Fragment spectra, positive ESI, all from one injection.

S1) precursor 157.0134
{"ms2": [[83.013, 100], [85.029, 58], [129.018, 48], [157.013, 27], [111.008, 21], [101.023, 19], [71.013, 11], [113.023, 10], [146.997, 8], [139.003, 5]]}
Composition C6H5O5+; not identified further. (p = 1.00). Elutes at 219 s.
Peak formulas, by exact mass: m/z 157.013 C6H5O5+ precursor | m/z 129.018 C5H5O4+ loss of CO | m/z 113.023 C5H5O3+ loss of CO2 | m/z 111.008 C5H3O3+ loss of CH2O2 | m/z 101.023 C4H5O3+ loss of C2O2 | m/z 85.029 C4H5O2+ loss of C2O3 | m/z 83.013 C4H3O2+ loss of C2H2O3 | m/z 71.013 C3H3O2+ loss of C3H2O3

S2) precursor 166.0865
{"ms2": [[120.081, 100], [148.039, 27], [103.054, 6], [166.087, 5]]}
Phenylalanine, C9H11NO2, [M+H]+, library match (level 2). SMILES NC(Cc1ccccc1)C(=O)O. Compound class: Organic acids and derivatives > Carboxylic acids and derivatives. Elutes at 259 s.
Peak formulas, by exact mass: m/z 166.087 C9H12NO2+ precursor | m/z 120.081 C8H10N+ loss of CH2O2 | m/z 103.054 C8H7+ loss of CH5NO2

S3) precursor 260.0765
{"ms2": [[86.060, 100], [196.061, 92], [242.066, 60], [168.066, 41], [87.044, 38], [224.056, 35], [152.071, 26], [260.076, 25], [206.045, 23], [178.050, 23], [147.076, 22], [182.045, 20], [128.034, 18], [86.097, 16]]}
Composition C10H14NO7+; not identified further. Class: Carboxylic acids and derivatives. (p = 1.00). Elutes at 256 s.
Peak formulas, by exact mass: m/z 260.076 C10H14NO7+ precursor | m/z 242.066 C10H12NO6+ loss of H2O | m/z 224.056 C10H10NO5+ loss of 2 H2O | m/z 206.045 C10H8NO4+ loss of 3 H2O | m/z 196.061 C9H10NO4+ loss of CH2O2 + H2O | m/z 182.045 C8H8NO4+ loss of C2H6O3 | m/z 178.050 C9H8NO3+ loss of CH6O4 | m/z 168.066 C8H10NO3+ loss of C2H4O4 | m/z 152.071 C8H10NO2+ | m/z 128.034 C5H6NO3+ | m/z 87.044 C4H7O2+ | m/z 86.060 C4H8NO+

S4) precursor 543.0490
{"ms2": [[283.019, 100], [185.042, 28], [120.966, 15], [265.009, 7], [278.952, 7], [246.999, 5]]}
Composition C12H26NaO18P2+; not identified further. (p = 0.98). Elutes at 249 s.
Peak formulas, by exact mass: m/z 283.019 C6H13NaO9P+ | m/z 265.009 C6H11NaO8P+ | m/z 185.042 C6H10NaO5+

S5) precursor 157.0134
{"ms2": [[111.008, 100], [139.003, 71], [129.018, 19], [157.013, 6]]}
Composition C6H5O5+; not identified further. Possibly formed in the source. (p = 1.00). Elutes at 258 s.
Peak formulas, by exact mass: m/z 157.013 C6H5O5+ precursor | m/z 129.018 C5H5O4+ loss of CO | m/z 111.008 C5H3O3+ loss of CH2O2

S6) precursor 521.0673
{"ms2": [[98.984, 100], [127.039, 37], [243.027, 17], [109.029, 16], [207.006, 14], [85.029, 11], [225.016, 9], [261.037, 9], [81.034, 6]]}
Composition C12H27O18P2+; not identified further. Class: Organooxygen compounds. (p = 0.99). Elutes at 242 s.
Possible structures for C6H13O9P [2M+H]+ (probability): Glucose 6-phosphate, O=P(O)(O)OCC1OC(O)C(O)C(O)C1O: 0.38 | other: 0.62
Peak formulas, by exact mass: m/z 261.037 C6H14O9P+ | m/z 243.027 C6H12O8P+ | m/z 225.016 C6H10O7P+ | m/z 207.006 C6H8O6P+ | m/z 127.039 C6H7O3+ | m/z 109.029 C6H5O2+ | m/z 98.984 H4O4P+ | m/z 85.029 C4H5O2+ | m/z 81.034 C5H5O+

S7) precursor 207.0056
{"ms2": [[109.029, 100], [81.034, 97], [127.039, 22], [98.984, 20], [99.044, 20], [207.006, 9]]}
Composition C6H8O6P+; not identified further. (p = 1.00). Elutes at 240 s.
Peak formulas, by exact mass: m/z 207.006 C6H8O6P+ precursor | m/z 127.039 C6H7O3+ loss of HPO3 | m/z 109.029 C6H5O2+ loss of H3PO4 | m/z 99.044 C5H7O2+ | m/z 98.984 H4O4P+ | m/z 81.034 C5H5O+

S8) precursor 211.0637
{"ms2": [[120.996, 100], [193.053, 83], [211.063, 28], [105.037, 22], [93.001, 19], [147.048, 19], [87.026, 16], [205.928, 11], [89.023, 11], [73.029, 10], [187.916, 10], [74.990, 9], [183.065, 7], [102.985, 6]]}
Likely formula C7H14O5S ([M+H]+, ion C7H15O5S+). (p = 0.91). Elutes at 250 s.
Peak formulas, by exact mass: m/z 211.063 C7H15O5S+ precursor | m/z 193.053 C7H13O4S+ loss of H2O | m/z 147.048 C6H11O2S+ loss of CH2O2 + H2O | m/z 120.996 C3H5O3S+ loss of C4H10O2 | m/z 105.037 C4H9OS+ | m/z 102.985 C3H3O2S+ | m/z 93.001 C2H5O2S+ | m/z 89.023 C3H5O3+ | m/z 87.026 C4H7S+ | m/z 74.990 C2H3OS+ | m/z 73.029 C3H5O2+

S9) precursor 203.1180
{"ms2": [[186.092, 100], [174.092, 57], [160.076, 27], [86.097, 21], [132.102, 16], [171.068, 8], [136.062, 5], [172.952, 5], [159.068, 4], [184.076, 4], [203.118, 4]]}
Likely formula C12H14N2O ([M+H]+, ion C12H15N2O+). (p = 0.98). Elutes at 215 s.
Possible structures for C12H14N2O [M+H]+ (probability): Tetrahydroharmol, CC1NCCc2c1[nH]c1cc(O)ccc21: 0.35 | 1-methyl-2,3,4,9-tetrahydro-1H-pyrido[3,4-b]indol-6-ol, CC1NCCc2c1[nH]c1ccc(O)cc21: 0.09 | 1,2,3,4,5,6-hexahydroazepino[4,5-b]indol-8-ol, Oc1ccc2c3c([nH]c2c1)CCNCC3: 0.08 | 1-methyl-2,3,4,9-tetrahydro-1H-pyrido[3,4-b]indol-5-ol, CC1NCCc2c1[nH]c1cccc(O)c21: 0.05 | other: 0.43
Peak formulas, by exact mass: m/z 203.118 C12H15N2O+ precursor | m/z 186.092 C12H12NO+ loss of NH3 | m/z 174.092 C11H12NO+ loss of CH3N | m/z 160.076 C10H10NO+ loss of C2H5N

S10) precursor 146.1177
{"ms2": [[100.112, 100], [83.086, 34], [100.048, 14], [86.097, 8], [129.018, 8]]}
Composition C7H16NO2+; not identified further. Class: Carboxylic acids and derivatives. (p = 1.00). Elutes at 259 s.
Peak formulas, by exact mass: m/z 100.112 C6H14N+ loss of CH2O2 | m/z 86.097 C5H12N+ loss of C2H4O2 | m/z 83.086 C6H11+ loss of CH5NO2

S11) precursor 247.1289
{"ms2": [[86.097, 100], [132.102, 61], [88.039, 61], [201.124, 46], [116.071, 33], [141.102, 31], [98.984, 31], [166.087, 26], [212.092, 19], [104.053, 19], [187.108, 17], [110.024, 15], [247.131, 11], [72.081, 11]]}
Tentative: aspartylleucine (C10H18N2O5, [M+H]+), CC(C)CC(NC(=O)C(N)CC(=O)O)C(=O)O, or a close isomer. Belongs to Organic acids and derivatives > Carboxylic acids and derivatives. Elutes at 266 s.
Peak formulas, by exact mass: m/z 247.131 C10H19N2O5+ precursor | m/z 212.092 C10H14NO4+ loss of H2O + NH3 | m/z 201.124 C9H17N2O3+ loss of CH2O2 | m/z 187.108 C8H15N2O3+ loss of C2H4O2 | m/z 166.087 C9H12NO2+ loss of CH7NO3 | m/z 141.102 C7H13N2O+ | m/z 132.102 C6H14NO2+ | m/z 116.071 C5H10NO2+ | m/z 110.024 C5H4NO2+ | m/z 88.039 C3H6NO2+ | m/z 86.097 C5H12N+ | m/z 72.081 C4H10N+

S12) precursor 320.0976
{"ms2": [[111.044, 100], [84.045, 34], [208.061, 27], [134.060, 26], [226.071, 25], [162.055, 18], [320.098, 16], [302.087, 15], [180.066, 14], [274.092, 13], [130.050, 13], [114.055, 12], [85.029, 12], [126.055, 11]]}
Composition C12H18NO9+; not identified further. (p = 0.92). Elutes at 256 s.
Peak formulas, by exact mass: m/z 320.098 C12H18NO9+ precursor | m/z 302.087 C12H16NO8+ loss of H2O | m/z 274.092 C11H16NO7+ loss of CH2O2 | m/z 226.071 C10H12NO5+ loss of C2H6O4 | m/z 208.061 C10H10NO4+ | m/z 180.066 C9H10NO3+ | m/z 162.055 C9H8NO2+ | m/z 134.060 C8H8NO+ | m/z 130.050 C5H8NO3+ | m/z 126.055 C6H8NO2+ | m/z 114.055 C5H8NO2+ | m/z 111.044 C6H7O2+ | m/z 85.029 C4H5O2+ | m/z 84.045 C4H6NO+

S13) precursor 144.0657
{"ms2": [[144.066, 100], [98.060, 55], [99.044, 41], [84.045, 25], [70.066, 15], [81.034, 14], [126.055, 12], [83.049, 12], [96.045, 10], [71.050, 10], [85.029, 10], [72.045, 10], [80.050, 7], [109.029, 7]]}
Composition C6H10NO3+; not identified further. (p = 1.00). Elutes at 257 s.
Peak formulas, by exact mass: m/z 144.066 C6H10NO3+ precursor | m/z 126.055 C6H8NO2+ loss of H2O | m/z 109.029 C6H5O2+ loss of H2O + NH3 | m/z 99.044 C5H7O2+ loss of CH3NO | m/z 98.060 C5H8NO+ loss of CH2O2 | m/z 96.045 C5H6NO+ loss of CH4O2 | m/z 85.029 C4H5O2+ loss of C2H5NO | m/z 84.045 C4H6NO+ loss of C2H4O2 | m/z 83.049 C5H7O+ loss of CH3NO2 | m/z 81.034 C5H5O+ loss of CH5NO2 | m/z 80.050 C5H6N+ loss of CH2O2 + H2O | m/z 72.045 C3H6NO+ loss of C3H4O2 | m/z 71.050 C4H7O+ loss of C2H3NO2 | m/z 70.066 C4H8N+ loss of C2H2O3

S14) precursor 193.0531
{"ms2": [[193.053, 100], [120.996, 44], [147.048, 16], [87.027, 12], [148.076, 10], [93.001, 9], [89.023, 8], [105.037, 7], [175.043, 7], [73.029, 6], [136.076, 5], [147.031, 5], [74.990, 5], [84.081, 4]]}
Composition C7H13O4S+; not identified further. This ion alone may not settle the call. (p = 0.92). Elutes at 253 s.
Peak formulas, by exact mass: m/z 193.053 C7H13O4S+ precursor | m/z 175.043 C7H11O3S+ loss of H2O | m/z 147.048 C6H11O2S+ loss of CH2O2 | m/z 120.996 C3H5O3S+ loss of C4H8O | m/z 105.037 C4H9OS+ loss of C3H4O3 | m/z 93.001 C2H5O2S+ | m/z 89.023 C3H5O3+ | m/z 87.027 C4H7S+ | m/z 74.990 C2H3OS+ | m/z 73.029 C3H5O2+

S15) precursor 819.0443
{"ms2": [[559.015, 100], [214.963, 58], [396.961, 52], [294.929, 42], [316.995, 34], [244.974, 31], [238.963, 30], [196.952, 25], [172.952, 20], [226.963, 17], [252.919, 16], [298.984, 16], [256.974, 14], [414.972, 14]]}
Unknown. Elutes at 254 s.

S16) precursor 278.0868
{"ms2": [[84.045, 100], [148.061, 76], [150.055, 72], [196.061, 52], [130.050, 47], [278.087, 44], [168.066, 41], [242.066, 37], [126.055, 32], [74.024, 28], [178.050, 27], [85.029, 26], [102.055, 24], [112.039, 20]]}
Composition C10H16NO8+; not identified further. Class: Carboxylic acids and derivatives. (p = 0.99). Elutes at 221 s.
Peak formulas, by exact mass: m/z 278.087 C10H16NO8+ precursor | m/z 242.066 C10H12NO6+ loss of 2 H2O | m/z 196.061 C9H10NO4+ loss of CH6O4 | m/z 178.050 C9H8NO3+ | m/z 168.066 C8H10NO3+ | m/z 150.055 C8H8NO2+ | m/z 148.061 C5H10NO4+ | m/z 130.050 C5H8NO3+ | m/z 126.055 C6H8NO2+ | m/z 112.039 C5H6NO2+ | m/z 102.055 C4H8NO2+ | m/z 85.029 C4H5O2+ | m/z 84.045 C4H6NO+ | m/z 74.024 C2H4NO2+

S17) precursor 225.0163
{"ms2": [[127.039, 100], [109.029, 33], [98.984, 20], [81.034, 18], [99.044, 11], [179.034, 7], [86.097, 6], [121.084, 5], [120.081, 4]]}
Composition C6H10O7P+; not identified further. (p = 0.96). Elutes at 244 s.
Possible structures (probability): O=P1(O)OCC2OC(O)C(O)C(O)C2O1 as [M+H-H2O]+: 0.06 | O=C1C=CC(C(O)COP(=O)(O)O)O1 as [M+H]+: 0.04 | O=C1COP(=O)(O)OCC(O)C(O)C1O as [M+H-H2O]+: 0.04 | other: 0.86
Peak formulas, by exact mass: m/z 127.039 C6H7O3+ loss of H3PO4 | m/z 109.029 C6H5O2+ | m/z 99.044 C5H7O2+ | m/z 98.984 H4O4P+ | m/z 81.034 C5H5O+

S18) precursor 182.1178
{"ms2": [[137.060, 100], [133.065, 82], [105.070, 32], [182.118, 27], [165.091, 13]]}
Composition C10H16NO2+; not identified further. Class: Phenols. (p = 1.00). Elutes at 261 s.
Peak formulas, by exact mass: m/z 182.118 C10H16NO2+ precursor | m/z 165.091 C10H13O2+ loss of NH3 | m/z 137.060 C8H9O2+ loss of C2H7N | m/z 133.065 C9H9O+ loss of CH7NO | m/z 105.070 C8H9+ loss of C2H7NO2

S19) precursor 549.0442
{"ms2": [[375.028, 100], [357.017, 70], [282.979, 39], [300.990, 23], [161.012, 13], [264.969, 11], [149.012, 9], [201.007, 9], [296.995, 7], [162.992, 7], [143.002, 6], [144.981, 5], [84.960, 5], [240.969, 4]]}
No confident match or formula. Elutes at 277 s.

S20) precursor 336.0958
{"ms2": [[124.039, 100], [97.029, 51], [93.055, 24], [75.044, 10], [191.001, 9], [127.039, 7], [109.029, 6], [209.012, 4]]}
Composition C9H22NO10S+; not identified further. Class: Glycerolipids. (p = 0.95). Elutes at 258 s.
Peak formulas, by exact mass: m/z 209.012 C6H9O6S+ | m/z 191.001 C6H7O5S+ | m/z 127.039 C6H7O3+ | m/z 109.029 C6H5O2+ | m/z 97.029 C5H5O2+ | m/z 93.055 C3H9O3+ | m/z 75.044 C3H7O2+

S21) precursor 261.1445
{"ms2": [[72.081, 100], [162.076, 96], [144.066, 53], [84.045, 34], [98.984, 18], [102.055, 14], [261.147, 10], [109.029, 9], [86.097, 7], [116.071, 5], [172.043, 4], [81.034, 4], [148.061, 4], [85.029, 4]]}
Likely formula C11H20N2O5 ([M+H]+, ion C11H21N2O5+). Class: Carboxylic acids and derivatives. (p = 1.00). Elutes at 266 s.
Peak formulas, by exact mass: m/z 261.147 C11H21N2O5+ precursor | m/z 162.076 C6H12NO4+ loss of C5H9NO | m/z 148.061 C5H10NO4+ | m/z 144.066 C6H10NO3+ | m/z 116.071 C5H10NO2+ | m/z 109.029 C6H5O2+ | m/z 102.055 C4H8NO2+ | m/z 86.097 C5H12N+ | m/z 85.029 C4H5O2+ | m/z 84.045 C4H6NO+ | m/z 81.034 C5H5O+ | m/z 72.081 C4H10N+

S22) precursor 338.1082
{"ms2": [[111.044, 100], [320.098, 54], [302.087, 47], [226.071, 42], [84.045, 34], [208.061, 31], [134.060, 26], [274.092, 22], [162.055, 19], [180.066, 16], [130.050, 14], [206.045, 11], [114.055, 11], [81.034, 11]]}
Composition C12H20NO10+; not identified further. Class: Carboxylic acids and derivatives. (p = 1.00). Elutes at 256 s.
Peak formulas, by exact mass: m/z 320.098 C12H18NO9+ loss of H2O | m/z 302.087 C12H16NO8+ loss of 2 H2O | m/z 274.092 C11H16NO7+ loss of CH2O2 + H2O | m/z 226.071 C10H12NO5+ | m/z 208.061 C10H10NO4+ | m/z 206.045 C10H8NO4+ | m/z 180.066 C9H10NO3+ | m/z 162.055 C9H8NO2+ | m/z 134.060 C8H8NO+ | m/z 130.050 C5H8NO3+ | m/z 114.055 C5H8NO2+ | m/z 111.044 C6H7O2+ | m/z 84.045 C4H6NO+ | m/z 81.034 C5H5O+

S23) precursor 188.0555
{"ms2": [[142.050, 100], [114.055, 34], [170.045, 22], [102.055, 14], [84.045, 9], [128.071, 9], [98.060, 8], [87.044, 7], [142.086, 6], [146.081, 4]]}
Composition C7H10NO5+; not identified further. Class: Carboxylic acids and derivatives. (p = 0.99). Elutes at 251 s.
Possible structures for C7H9NO5 [M+H]+ (probability): Macpca, O=C(O)CC(=O)NC1(C(=O)O)CC1: 0.22 | other: 0.78
Peak formulas, by exact mass: m/z 170.045 C7H8NO4+ loss of H2O | m/z 142.050 C6H8NO3+ loss of CH2O2 | m/z 114.055 C5H8NO2+ loss of C2H2O3 | m/z 102.055 C4H8NO2+ loss of C3H2O3 | m/z 98.060 C5H8NO+ loss of C2H2O4 | m/z 87.044 C4H7O2+ | m/z 84.045 C4H6NO+

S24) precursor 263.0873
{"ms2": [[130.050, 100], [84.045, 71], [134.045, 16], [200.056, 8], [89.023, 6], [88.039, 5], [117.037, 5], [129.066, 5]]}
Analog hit: .gamma.-Glutamyl-L-glutamic Acid | NC(CCC(=O)NC(CCC(=O)O)C(=O)O)C(=O)O | [M+H]+ | delta -14.0157 | -CH2. Formula C9H14N2O7, [M+H]+. Most simply one CH2 fewer (demethylated form or lower homolog), position undetermined. The link is tentative. Elutes at 251 s.
Peak formulas, by exact mass: m/z 200.056 C8H10NO5+ loss of CH5NO2 | m/z 134.045 C4H8NO4+ | m/z 130.050 C5H8NO3+ | m/z 88.039 C3H6NO2+ | m/z 84.045 C4H6NO+

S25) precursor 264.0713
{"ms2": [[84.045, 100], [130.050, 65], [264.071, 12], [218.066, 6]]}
Likely formula C9H13NO8 ([M+H]+, ion C9H14NO8+). Class: Carboxylic acids and derivatives. (p = 1.00). Elutes at 224 s.
Peak formulas, by exact mass: m/z 264.071 C9H14NO8+ precursor | m/z 218.066 C8H12NO6+ loss of CH2O2 | m/z 130.050 C5H8NO3+ | m/z 84.045 C4H6NO+

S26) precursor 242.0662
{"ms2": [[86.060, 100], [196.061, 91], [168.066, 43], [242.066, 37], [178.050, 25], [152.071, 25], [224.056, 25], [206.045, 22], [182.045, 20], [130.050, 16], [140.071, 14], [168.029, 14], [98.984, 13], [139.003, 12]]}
Composition C10H12NO6+; not identified further. (p = 1.00). Elutes at 257 s.
Peak formulas, by exact mass: m/z 242.066 C10H12NO6+ precursor | m/z 224.056 C10H10NO5+ loss of H2O | m/z 206.045 C10H8NO4+ loss of 2 H2O | m/z 196.061 C9H10NO4+ loss of CH2O2 | m/z 182.045 C8H8NO4+ loss of C2H4O2 | m/z 178.050 C9H8NO3+ loss of CH2O2 + H2O | m/z 168.066 C8H10NO3+ loss of C2H2O3 | m/z 168.029 C7H6NO4+ loss of C3H6O2 | m/z 152.071 C8H10NO2+ loss of C2H2O4 | m/z 140.071 C7H10NO2+ | m/z 130.050 C5H8NO3+ | m/z 86.060 C4H8NO+

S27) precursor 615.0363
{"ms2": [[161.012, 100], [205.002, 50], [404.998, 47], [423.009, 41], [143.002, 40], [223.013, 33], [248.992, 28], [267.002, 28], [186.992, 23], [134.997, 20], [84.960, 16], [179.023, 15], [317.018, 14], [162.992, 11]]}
Not annotated. Elutes at 273 s.

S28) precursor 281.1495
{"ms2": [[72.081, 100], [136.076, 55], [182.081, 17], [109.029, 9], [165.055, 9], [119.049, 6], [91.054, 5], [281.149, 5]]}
Level 2: Val-Tyr | C14H20N2O4 | [M+H]+ | C(Cc1ccc(O)cc1)(NC(=O)C(N)C(C)C)C(=O)O. Belongs to Organic acids and derivatives / Carboxylic acids and derivatives. Elutes at 261 s.
Peak formulas, by exact mass: m/z 281.149 C14H21N2O4+ precursor | m/z 182.081 C9H12NO3+ (*NC(Cc1ccc(O)cc1)C(=O)O) | m/z 165.055 C9H9O3+ (*C(Cc1ccc(O)cc1)C(=O)O) | m/z 136.076 C8H10NO+ tyrosine immonium | m/z 119.049 C8H7O+ | m/z 91.054 C7H7+ benzyl/tropylium | m/z 72.081 C4H10N+ valine immonium

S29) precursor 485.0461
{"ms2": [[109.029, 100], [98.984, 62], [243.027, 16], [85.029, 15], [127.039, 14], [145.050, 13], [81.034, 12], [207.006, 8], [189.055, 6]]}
Composition C12H23O16P2+; not identified further. (p = 0.92). Elutes at 254 s.
Possible structures for C12H24O17P2 [M+H-H2O]+ (probability): O=P(O)(O)OCC1OC(OC2C(COP(=O)(O)O)OC(O)C(O)C2O)C(O)C(O)C1O: 0.14 | O=P(O)(O)OCC1OC(OP(=O)(O)OCC2OC(O)C(O)C(O)C2O)C(O)C(O)C1O: 0.10 | other: 0.76
Peak formulas, by exact mass: m/z 243.027 C6H12O8P+ | m/z 207.006 C6H8O6P+ | m/z 189.055 C11H9O3+ | m/z 145.050 C6H9O4+ | m/z 127.039 C6H7O3+ | m/z 109.029 C6H5O2+ | m/z 98.984 H4O4P+ | m/z 85.029 C4H5O2+ | m/z 81.034 C5H5O+

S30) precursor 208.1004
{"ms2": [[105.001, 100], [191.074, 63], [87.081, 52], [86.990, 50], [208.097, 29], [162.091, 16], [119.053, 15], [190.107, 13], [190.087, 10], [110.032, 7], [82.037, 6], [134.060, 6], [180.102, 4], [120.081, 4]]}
Composition C8H18NO3S+; not identified further. Class: Carboxylic acids and derivatives. (p = 0.99). Elutes at 235 s.
Peak formulas, by exact mass: m/z 191.074 C8H15O3S+ loss of NH3 | m/z 120.081 C8H10N+ loss of H8O3S | m/z 119.053 C5H11OS+ loss of C3H7NO2 | m/z 105.001 C3H5O2S+ | m/z 87.081 C5H11O+ | m/z 86.990 C3H3OS+

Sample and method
Organism listed for the study: Solanum lycopersicum
Instrument: Q Exactive
Preparation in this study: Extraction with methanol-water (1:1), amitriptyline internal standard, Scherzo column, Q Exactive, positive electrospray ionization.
Extract: methanol-water (1:1)
Method: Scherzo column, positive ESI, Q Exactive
Study: Tomato Endophyte Positive Mode
Keywords: Tomato, Endophyte
